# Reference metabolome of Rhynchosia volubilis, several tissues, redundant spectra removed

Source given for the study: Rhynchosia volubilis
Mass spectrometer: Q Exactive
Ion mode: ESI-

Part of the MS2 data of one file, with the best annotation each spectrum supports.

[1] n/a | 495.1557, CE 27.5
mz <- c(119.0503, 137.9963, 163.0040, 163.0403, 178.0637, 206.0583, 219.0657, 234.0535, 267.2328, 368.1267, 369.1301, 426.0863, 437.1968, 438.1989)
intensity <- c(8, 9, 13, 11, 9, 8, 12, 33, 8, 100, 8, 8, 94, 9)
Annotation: Not annotated.

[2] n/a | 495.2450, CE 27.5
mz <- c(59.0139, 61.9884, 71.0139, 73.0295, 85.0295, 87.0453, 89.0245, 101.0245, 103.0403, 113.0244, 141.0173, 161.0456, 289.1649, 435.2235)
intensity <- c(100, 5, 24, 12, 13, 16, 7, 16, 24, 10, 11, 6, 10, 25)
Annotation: Composition C22H39O12-; not identified further.
Annotated peaks: 59.0139: C2H3O2-; 71.0139: C3H3O2-; 73.0295: C3H5O2-; 85.0295: C4H5O2-; 87.0453: C4H7O2-; 89.0245: C3H5O3-; 101.0245: C4H5O3-; 103.0403: C4H7O3-; 113.0244: C5H5O3-; 161.0456: C6H9O5-; 435.2235: C20H35O10- (C2H4O2 lost)

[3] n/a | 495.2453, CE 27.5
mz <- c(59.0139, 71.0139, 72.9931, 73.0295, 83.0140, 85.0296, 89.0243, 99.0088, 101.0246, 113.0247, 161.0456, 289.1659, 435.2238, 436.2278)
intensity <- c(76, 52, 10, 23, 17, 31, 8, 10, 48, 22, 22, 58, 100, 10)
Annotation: Likely formula C20H36O10 ([M+CH3COO]-, ion C22H39O12-).
Structure candidates for C20H36O10 [M+CH3COO]-, most likely first: C=CC(CCCCC)OC1OC(COC2OC(C)C(O)C(O)C2O)C(O)C(O)C1O: 24%; other: 76%
Annotated peaks: 59.0139: C2H3O2-; 71.0139: C3H3O2-; 72.9931: C2HO3-; 73.0295: C3H5O2-; 83.0140: C4H3O2-; 85.0296: C4H5O2-; 89.0243: C3H5O3-; 99.0088: C4H3O3-; 101.0246: C4H5O3-; 113.0247: C5H5O3-; 161.0456: C6H9O5-; 289.1659: C14H25O6-; 435.2238: C20H35O10- (C2H4O2 lost)

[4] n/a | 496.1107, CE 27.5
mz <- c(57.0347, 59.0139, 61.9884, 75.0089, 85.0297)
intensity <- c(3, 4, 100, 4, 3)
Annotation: Level 4: C21H22NO13-.
Annotated peaks: 75.0089: C2H3O3-

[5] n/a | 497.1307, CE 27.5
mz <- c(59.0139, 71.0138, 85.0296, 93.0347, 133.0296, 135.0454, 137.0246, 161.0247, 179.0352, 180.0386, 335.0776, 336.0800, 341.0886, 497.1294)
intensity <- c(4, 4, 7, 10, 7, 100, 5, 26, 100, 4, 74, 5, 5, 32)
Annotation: Level 3: related to the [M-H]- ion of a known compound, O=C(C=Cc1ccc(O)c(O)c1)OC1C(O)C=CC(OC2OC(CO)C(O)C(O)C2O)C1O, with +CO (+27.9949 Da). Likely C22H26O13, observed as [M-H]-. The link is tentative.
Annotated peaks: 59.0139: C2H3O2-; 71.0138: C3H3O2-; 85.0296: C4H5O2-; 133.0296: C8H5O2-; 135.0454: C8H7O2-; 137.0246: C7H5O3-; 161.0247: C9H5O3-; 179.0352: C9H7O4-; 497.1294: C22H25O13- (precursor)

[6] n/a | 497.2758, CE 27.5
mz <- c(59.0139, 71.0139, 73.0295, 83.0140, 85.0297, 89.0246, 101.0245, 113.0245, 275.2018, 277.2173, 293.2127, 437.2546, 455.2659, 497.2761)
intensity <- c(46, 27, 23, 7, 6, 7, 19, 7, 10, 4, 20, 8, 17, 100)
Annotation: Composition C26H41O9-; not identified further.
Annotated peaks: 59.0139: C2H3O2-; 71.0139: C3H3O2-; 73.0295: C3H5O2-; 83.0140: C4H3O2-; 85.0297: C4H5O2-; 89.0246: C3H5O3-; 101.0245: C4H5O3-; 113.0245: C5H5O3-; 275.2018: C18H27O2-; 277.2173: C18H29O2-; 293.2127: C18H29O3-; 437.2546: C24H37O7- (C2H4O2 lost); 455.2659: C24H39O8- (C2H2O lost); 497.2761: C26H41O9- (precursor)

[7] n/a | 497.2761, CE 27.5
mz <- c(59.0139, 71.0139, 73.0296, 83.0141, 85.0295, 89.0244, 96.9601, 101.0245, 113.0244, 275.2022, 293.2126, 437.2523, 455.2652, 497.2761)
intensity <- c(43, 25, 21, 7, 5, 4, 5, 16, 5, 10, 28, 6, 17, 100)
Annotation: Composition C26H41O9-; not identified further.
Annotated peaks: 59.0139: C2H3O2-; 71.0139: C3H3O2-; 73.0296: C3H5O2-; 83.0141: C4H3O2-; 85.0295: C4H5O2-; 89.0244: C3H5O3-; 101.0245: C4H5O3-; 113.0244: C5H5O3-; 275.2022: C18H27O2-; 293.2126: C18H29O3-; 455.2652: C24H39O8- (C2H2O lost); 497.2761: C26H41O9- (precursor)

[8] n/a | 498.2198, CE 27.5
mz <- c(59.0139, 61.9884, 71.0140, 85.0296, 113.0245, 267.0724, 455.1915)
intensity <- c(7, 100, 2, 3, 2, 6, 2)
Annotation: Level 4: C20H36NO13-.
Annotated peaks: 59.0139: C2H3O2-; 267.0724: C9H15O9-

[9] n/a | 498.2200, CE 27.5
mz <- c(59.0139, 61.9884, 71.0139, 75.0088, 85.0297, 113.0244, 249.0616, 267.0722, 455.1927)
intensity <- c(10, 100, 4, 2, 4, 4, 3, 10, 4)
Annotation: Level 4: C20H36NO13-.
Annotated peaks: 59.0139: C2H3O2-; 267.0722: C9H15O9-

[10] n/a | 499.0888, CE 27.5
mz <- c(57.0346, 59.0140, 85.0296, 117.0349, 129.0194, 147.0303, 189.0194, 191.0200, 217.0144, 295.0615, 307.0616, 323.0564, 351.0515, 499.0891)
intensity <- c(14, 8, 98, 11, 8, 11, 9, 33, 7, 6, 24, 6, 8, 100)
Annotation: Composition C24H19O12-; not identified further.
Annotated peaks: 57.0346: C3H5O-; 59.0140: C2H3O2-; 85.0296: C4H5O2-; 117.0349: C8H5O-; 129.0194: C5H5O4-; 147.0303: C5H7O5-; 191.0200: C6H7O7-; 295.0615: C17H11O5-; 307.0616: C18H11O5-; 323.0564: C18H11O6-; 351.0515: C19H11O7-; 499.0891: C24H19O12- (precursor)

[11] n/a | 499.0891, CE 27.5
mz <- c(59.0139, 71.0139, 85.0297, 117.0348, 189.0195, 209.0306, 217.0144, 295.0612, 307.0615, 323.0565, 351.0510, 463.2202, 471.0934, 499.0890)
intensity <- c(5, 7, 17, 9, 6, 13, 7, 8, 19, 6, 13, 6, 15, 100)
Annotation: Likely formula C24H20O12 ([M-H]-, ion C24H19O12-).
Annotated peaks: 59.0139: C2H3O2-; 71.0139: C3H3O2-; 85.0297: C4H5O2-; 117.0348: C8H5O-; 209.0306: C6H9O8-; 295.0612: C17H11O5-; 307.0615: C18H11O5-; 323.0565: C18H11O6-; 351.0510: C19H11O7-; 471.0934: C23H19O11- (CO lost); 499.0890: C24H19O12- (precursor)

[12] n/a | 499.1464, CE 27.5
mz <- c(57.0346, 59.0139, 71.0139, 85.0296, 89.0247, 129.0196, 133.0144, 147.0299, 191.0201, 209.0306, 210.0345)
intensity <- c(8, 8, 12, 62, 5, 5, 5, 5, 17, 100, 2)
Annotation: Likely formula C22H28O13 ([M-H]-, ion C22H27O13-).
Annotated peaks: 57.0346: C3H5O-; 59.0139: C2H3O2-; 71.0139: C3H3O2-; 85.0296: C4H5O2-; 89.0247: C3H5O3-; 129.0196: C5H5O4-; 133.0144: C4H5O5-; 147.0299: C5H7O5-; 191.0201: C6H7O7-; 209.0306: C6H9O8-

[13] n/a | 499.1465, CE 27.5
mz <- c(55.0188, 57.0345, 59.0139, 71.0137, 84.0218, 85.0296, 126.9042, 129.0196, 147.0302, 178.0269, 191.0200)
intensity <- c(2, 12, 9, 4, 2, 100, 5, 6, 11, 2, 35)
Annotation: Likely formula C22H28O13 ([M-H]-, ion C22H27O13-).
Annotated peaks: 57.0345: C3H5O-; 59.0139: C2H3O2-; 85.0296: C4H5O2-; 129.0196: C5H5O4-; 147.0302: C5H7O5-; 191.0200: C6H7O7-

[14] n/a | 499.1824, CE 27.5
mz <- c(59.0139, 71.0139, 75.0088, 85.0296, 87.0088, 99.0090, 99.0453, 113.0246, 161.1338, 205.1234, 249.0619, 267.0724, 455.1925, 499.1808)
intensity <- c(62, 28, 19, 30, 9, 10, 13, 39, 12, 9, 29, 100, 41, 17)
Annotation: Likely formula C23H32O12 ([M-H]-, ion C23H31O12-).
Annotated peaks: 59.0139: C2H3O2-; 71.0139: C3H3O2-; 75.0088: C2H3O3-; 85.0296: C4H5O2-; 87.0088: C3H3O3-; 99.0090: C4H3O3-; 99.0453: C5H7O2-; 113.0246: C5H5O3-; 161.1338: C12H17-; 205.1234: C13H17O2-; 249.0619: C9H13O8-; 267.0724: C9H15O9-; 455.1925: C22H31O10- (CO2 lost); 499.1808: C23H31O12- (precursor)

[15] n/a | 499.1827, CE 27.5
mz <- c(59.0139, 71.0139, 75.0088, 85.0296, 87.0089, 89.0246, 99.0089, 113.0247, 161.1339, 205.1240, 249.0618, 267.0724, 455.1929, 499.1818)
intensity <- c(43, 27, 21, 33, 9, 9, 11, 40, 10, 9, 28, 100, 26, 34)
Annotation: Likely formula C23H32O12 ([M-H]-, ion C23H31O12-).
Annotated peaks: 59.0139: C2H3O2-; 71.0139: C3H3O2-; 75.0088: C2H3O3-; 85.0296: C4H5O2-; 87.0089: C3H3O3-; 89.0246: C3H5O3-; 99.0089: C4H3O3-; 113.0247: C5H5O3-; 161.1339: C12H17-; 205.1240: C13H17O2-; 249.0618: C9H13O8-; 267.0724: C9H15O9-; 455.1929: C22H31O10- (CO2 lost); 499.1818: C23H31O12- (precursor)

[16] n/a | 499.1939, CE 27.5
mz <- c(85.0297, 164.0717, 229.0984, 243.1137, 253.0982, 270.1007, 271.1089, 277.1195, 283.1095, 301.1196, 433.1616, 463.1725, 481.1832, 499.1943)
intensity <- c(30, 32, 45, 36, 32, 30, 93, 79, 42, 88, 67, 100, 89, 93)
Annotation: Formula C22H32N2O11 ([M-H]-), rings plus double bonds: 8. No structure assigned.
Annotated peaks: 85.0297: C4H5O2-; 164.0717: C9H10NO2-; 229.0984: C13H13N2O2-; 243.1137: C14H15N2O2-; 253.0982: C15H13N2O2-; 270.1007: C15H14N2O3-•; 271.1089: C15H15N2O3-; 277.1195: C14H17N2O4-; 301.1196: C16H17N2O4-; 433.1616: C21H25N2O8- (CH6O3 lost); 463.1725: C22H27N2O9- (2 H2O lost); 481.1832: C22H29N2O10- (H2O lost); 499.1943: C22H31N2O11- (precursor)

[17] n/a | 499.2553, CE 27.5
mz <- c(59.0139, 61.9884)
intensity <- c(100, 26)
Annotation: Not annotated.

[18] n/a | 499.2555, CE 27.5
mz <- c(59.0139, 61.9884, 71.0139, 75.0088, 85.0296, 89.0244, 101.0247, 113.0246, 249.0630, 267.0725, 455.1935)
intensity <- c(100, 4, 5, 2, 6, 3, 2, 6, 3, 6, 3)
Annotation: Formula only (level 4): ion C25H39O10-; adduct uncertain.
Annotated peaks: 59.0139: C2H3O2-; 71.0139: C3H3O2-; 85.0296: C4H5O2-; 113.0246: C5H5O3-; 267.0725: C9H15O9-

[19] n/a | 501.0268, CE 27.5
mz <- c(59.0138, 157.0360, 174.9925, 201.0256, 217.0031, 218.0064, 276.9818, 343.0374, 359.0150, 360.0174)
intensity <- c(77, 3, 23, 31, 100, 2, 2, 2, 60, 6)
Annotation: Not annotated.

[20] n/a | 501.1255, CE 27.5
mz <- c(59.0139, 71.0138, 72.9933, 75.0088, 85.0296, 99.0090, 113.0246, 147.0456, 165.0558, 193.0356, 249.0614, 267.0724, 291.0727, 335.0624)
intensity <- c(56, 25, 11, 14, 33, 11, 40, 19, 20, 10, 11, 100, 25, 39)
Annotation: Composition C21H25O14-; not identified further.
Annotated peaks: 59.0139: C2H3O2-; 71.0138: C3H3O2-; 72.9933: C2HO3-; 75.0088: C2H3O3-; 85.0296: C4H5O2-; 99.0090: C4H3O3-; 113.0246: C5H5O3-; 147.0456: C9H7O2-; 165.0558: C9H9O3-; 193.0356: C6H9O7-; 249.0614: C9H13O8-; 267.0724: C9H15O9-; 291.0727: C11H15O9-; 335.0624: C12H15O11-

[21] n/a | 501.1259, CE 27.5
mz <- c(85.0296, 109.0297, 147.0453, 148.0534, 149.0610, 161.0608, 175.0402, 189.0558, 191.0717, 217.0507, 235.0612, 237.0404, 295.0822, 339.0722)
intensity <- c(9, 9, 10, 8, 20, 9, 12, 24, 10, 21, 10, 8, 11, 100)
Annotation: Likely formula C21H26O14 ([M-H]-, ion C21H25O14-).
Annotated peaks: 85.0296: C4H5O2-; 109.0297: C6H5O2-; 147.0453: C9H7O2-; 149.0610: C9H9O2-; 161.0608: C10H9O2-; 175.0402: C10H7O3-; 189.0558: C11H9O3-; 191.0717: C11H11O3-; 217.0507: C12H9O4-; 235.0612: C12H11O5-; 237.0404: C11H9O6-; 295.0822: C14H15O7-; 339.0722: C15H15O9-

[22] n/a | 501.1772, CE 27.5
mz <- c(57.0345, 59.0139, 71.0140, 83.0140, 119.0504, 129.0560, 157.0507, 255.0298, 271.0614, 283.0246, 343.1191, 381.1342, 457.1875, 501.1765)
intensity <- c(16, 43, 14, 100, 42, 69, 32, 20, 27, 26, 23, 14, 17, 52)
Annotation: Likely formula C26H30O10 ([M-H]-, ion C26H29O10-).
Annotated peaks: 57.0345: C3H5O-; 59.0139: C2H3O2-; 71.0140: C3H3O2-; 83.0140: C4H3O2-; 119.0504: C8H7O-; 129.0560: C6H9O3-; 157.0507: C7H9O4-; 271.0614: C15H11O5-; 343.1191: C19H19O6-; 381.1342: C22H21O6-; 457.1875: C25H29O8- (CO2 lost); 501.1765: C26H29O10- (precursor)

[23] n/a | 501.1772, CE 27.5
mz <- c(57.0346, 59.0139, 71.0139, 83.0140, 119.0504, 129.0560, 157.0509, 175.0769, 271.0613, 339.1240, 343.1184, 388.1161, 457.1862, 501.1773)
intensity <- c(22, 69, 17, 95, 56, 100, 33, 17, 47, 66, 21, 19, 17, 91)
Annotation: Composition C26H29O10-; not identified further.
Annotated peaks: 57.0346: C3H5O-; 59.0139: C2H3O2-; 71.0139: C3H3O2-; 83.0140: C4H3O2-; 119.0504: C8H7O-; 129.0560: C6H9O3-; 157.0509: C7H9O4-; 175.0769: C11H11O2-; 271.0613: C15H11O5-; 339.1240: C20H19O5-; 343.1184: C19H19O6-; 388.1161: C20H20O8-•; 457.1862: C25H29O8- (CO2 lost); 501.1773: C26H29O10- (precursor)

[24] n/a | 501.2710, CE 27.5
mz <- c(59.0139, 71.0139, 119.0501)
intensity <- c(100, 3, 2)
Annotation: The ion is best explained as C25H41O10-.
Annotated peaks: 59.0139: C2H3O2-

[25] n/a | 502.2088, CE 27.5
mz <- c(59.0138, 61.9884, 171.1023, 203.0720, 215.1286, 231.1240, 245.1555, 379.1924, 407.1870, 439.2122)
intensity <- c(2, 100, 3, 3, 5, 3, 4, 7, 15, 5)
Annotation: Ion formula probably C26H32NO9-.
Annotated peaks: 215.1286: C11H19O4-; 245.1555: C16H21O2-; 379.1924: C24H27O4-; 407.1870: C25H27O5- (CH5NO4 lost)

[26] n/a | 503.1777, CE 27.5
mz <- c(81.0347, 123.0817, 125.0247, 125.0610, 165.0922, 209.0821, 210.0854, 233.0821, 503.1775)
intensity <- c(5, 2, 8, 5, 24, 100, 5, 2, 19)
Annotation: Composition C22H31O13-; not identified further.
Annotated peaks: 81.0347: C5H5O-; 125.0247: C6H5O3-; 125.0610: C7H9O2-; 165.0922: C10H13O2-; 209.0821: C11H13O4-; 503.1775: C22H31O13- (precursor)

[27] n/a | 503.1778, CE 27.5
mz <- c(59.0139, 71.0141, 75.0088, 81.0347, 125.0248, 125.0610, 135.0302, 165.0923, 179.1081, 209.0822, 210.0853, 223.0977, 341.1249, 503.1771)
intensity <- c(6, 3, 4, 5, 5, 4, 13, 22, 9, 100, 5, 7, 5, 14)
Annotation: Composition C22H31O13-; not identified further.
Annotated peaks: 59.0139: C2H3O2-; 81.0347: C5H5O-; 125.0248: C6H5O3-; 125.0610: C7H9O2-; 135.0302: C4H7O5-; 165.0923: C10H13O2-; 179.1081: C11H15O2-; 209.0822: C11H13O4-; 223.0977: C12H15O4-; 341.1249: C16H21O8-; 503.1771: C22H31O13- (precursor)

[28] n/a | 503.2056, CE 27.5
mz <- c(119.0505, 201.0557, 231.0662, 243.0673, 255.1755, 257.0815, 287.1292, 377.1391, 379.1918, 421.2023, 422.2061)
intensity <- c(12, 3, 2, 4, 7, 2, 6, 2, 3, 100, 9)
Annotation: Unassigned.

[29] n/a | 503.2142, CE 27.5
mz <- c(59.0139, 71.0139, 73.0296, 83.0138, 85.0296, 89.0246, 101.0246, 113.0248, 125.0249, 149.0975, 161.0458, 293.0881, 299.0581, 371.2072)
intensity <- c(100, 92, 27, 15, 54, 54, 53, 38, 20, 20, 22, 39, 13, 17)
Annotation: Composition C23H35O12-; not identified further.
Annotated peaks: 59.0139: C2H3O2-; 71.0139: C3H3O2-; 73.0296: C3H5O2-; 83.0138: C4H3O2-; 85.0296: C4H5O2-; 89.0246: C3H5O3-; 101.0246: C4H5O3-; 113.0248: C5H5O3-; 125.0249: C6H5O3-; 149.0975: C10H13O-; 161.0458: C6H9O5-; 293.0881: C11H17O9-; 371.2072: C19H31O7-

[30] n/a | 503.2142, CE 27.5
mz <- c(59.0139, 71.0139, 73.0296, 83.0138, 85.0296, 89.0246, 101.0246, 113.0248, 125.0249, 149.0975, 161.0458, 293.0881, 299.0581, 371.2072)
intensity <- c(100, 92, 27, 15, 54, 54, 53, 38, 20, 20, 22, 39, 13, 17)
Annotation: Composition C23H35O12-; not identified further.
Annotated peaks: 59.0139: C2H3O2-; 71.0139: C3H3O2-; 73.0296: C3H5O2-; 83.0138: C4H3O2-; 85.0296: C4H5O2-; 89.0246: C3H5O3-; 101.0246: C4H5O3-; 113.0248: C5H5O3-; 125.0249: C6H5O3-; 149.0975: C10H13O-; 161.0458: C6H9O5-; 293.0881: C11H17O9-; 371.2072: C19H31O7-
